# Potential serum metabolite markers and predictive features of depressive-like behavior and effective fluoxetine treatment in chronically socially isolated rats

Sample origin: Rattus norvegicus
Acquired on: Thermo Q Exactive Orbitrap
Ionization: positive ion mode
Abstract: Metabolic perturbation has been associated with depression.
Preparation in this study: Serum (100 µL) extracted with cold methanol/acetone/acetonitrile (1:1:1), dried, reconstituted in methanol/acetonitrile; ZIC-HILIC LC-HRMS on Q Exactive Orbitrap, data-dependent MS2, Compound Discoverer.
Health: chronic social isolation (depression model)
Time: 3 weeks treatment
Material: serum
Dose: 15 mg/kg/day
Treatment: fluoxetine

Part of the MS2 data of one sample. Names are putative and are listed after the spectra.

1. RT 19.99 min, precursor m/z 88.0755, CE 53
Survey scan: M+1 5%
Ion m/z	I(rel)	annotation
68.0500	2
70.0655	41	C4H8N+
71.0131	26
88.0760	100	C4H10NO+ precursor
2. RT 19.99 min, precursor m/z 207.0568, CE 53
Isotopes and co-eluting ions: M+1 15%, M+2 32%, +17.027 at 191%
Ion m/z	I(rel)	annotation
56.9655	10
84.9601	17
89.0390	18	C7H5+
91.9720	10
95.0490	13	C6H7O+
112.0973	12
115.0547	14	C9H7+
125.0158	100	C7H6Cl+
207.0588	13	C12H12ClO+ precursor
3. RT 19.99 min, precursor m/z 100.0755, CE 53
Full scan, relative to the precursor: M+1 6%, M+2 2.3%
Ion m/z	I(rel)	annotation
53.9120	15
58.0292	29	C2H4NO+
59.0326	29
60.0448	100	C2H6NO+
70.0373	19
80.1016	14
4. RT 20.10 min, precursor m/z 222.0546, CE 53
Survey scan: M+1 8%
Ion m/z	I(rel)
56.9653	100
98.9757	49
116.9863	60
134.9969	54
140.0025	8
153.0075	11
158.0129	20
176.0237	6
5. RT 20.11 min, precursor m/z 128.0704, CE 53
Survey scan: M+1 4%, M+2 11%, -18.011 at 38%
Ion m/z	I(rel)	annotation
55.0548	65	C4H7+
82.0654	100	C5H8N+
112.9535	17
128.0711	44	C6H10NO2+ precursor
6. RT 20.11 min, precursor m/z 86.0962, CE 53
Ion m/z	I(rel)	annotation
51.9589	11
56.0500	16	C3H6N+
58.0656	36	C3H8N+
69.0701	14	C5H9+
71.0733	35
75.0411	12
86.0967	100	C5H12N+ precursor
7. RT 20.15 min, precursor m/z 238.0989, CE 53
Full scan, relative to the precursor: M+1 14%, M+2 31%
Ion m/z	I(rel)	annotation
89.0389	10	C7H5+
98.9996	4	C5H4Cl+
115.0546	9	C9H7+
116.0626	8
125.0158	100	C7H6Cl+ chlorobenzyl
128.0626	11	C10H8+•
129.0703	7	C10H9+
163.0315	5	C10H8Cl+
179.0628	7
207.0580	6
220.0896	8
238.1000	18	C13H17ClNO+ precursor
8. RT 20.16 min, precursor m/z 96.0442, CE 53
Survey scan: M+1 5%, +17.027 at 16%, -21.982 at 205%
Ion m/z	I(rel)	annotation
51.9803	3
54.0342	5	C3H4N+
55.0377	5
68.0499	6	C4H6N+
70.9188	5
79.0419	22	C5H5N+•
79.9863	4
96.0447	100	C5H6NO+ precursor

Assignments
1 (88.0755): Likely formula C4H9NO ([M+H]+, ion C4H10NO+). Estimated probability 0.93.
Structure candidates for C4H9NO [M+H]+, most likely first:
- 2-(1-Aziridinyl)ethanol, OCCN1CC1 (17%)
- pyrrolidin-3-ol, OC1CCNC1 (6%)
- Morpholine, C1COCCN1 (6%)
- 3-aminobutan-2-one, CC(=O)C(C)N (4%)
- not listed (67%)
2 (207.0568): Best ion formula, uncertain: C12H12ClO+. Likely class: Benzene and substituted derivatives.
3 (100.0755): Composition C5H10NO+; not identified further.
4 (222.0546): Not annotated.
5 (128.0704): Composition C6H10NO2+; not identified further. Estimated probability 0.98.
Structure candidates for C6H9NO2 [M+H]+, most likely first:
- 2,3,4,5-tetrahydropyridine-2-carboxylic acid, O=C(O)C1CCCC=N1 (21%)
- 4-Methylene-proline, C=C1CNC(C(=O)O)C1 (8%)
- 3-azabicyclo[3.1.0]hexane-2-carboxylic acid, O=C(O)C1NCC2CC21 (6%)
- not listed (65%)
6 (86.0962): Composition C5H12N+; not identified further. Estimated probability 1.00.
7 (238.0989): Putatively Ketamine (C13H16ClNO, [M+H]+): CNC1(c2ccccc2Cl)CCCCC1=O. Class: Benzenoids > Benzene and substituted derivatives.
8 (96.0442): Composition C5H6NO+; not identified further. May be an in-source fragment.
